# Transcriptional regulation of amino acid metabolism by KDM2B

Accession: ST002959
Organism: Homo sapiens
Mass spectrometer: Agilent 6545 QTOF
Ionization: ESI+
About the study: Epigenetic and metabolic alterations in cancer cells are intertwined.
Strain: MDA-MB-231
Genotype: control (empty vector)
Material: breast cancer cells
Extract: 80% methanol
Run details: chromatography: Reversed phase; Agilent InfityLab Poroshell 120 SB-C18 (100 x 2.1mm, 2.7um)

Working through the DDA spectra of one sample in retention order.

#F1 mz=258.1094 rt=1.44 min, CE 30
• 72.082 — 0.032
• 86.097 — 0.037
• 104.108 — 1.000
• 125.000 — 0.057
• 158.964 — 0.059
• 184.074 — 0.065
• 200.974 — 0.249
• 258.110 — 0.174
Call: The precursor loses C3H6O2 (methyl acetate or propionic acid) to 184.074. Diagnostic: 184.074 phosphocholine head group, 104.108 choline. C8H20NO6P, seen as [M+H]+. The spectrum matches Glycero-3-phosphocholine, C[N+](C)(C)CCOP(=O)([O-])OCC(O)CO (MSI level 2). Belongs to Lipids and lipid-like molecules / Glycerophospholipids.

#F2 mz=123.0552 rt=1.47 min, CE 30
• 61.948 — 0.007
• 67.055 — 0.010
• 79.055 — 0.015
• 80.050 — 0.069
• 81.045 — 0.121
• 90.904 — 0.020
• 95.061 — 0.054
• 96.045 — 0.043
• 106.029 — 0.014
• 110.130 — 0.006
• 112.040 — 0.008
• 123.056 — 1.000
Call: The ion is C6H7N2O+. Confidence 1.00.

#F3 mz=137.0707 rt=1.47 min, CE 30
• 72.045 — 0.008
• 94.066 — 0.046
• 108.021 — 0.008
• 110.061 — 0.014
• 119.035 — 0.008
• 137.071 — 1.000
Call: Assigned ions: 110.061 C6H8NO+, 94.066 C6H8N+, 72.045 C3H6NO+. The ion is C7H9N2O+. Confidence 1.00.
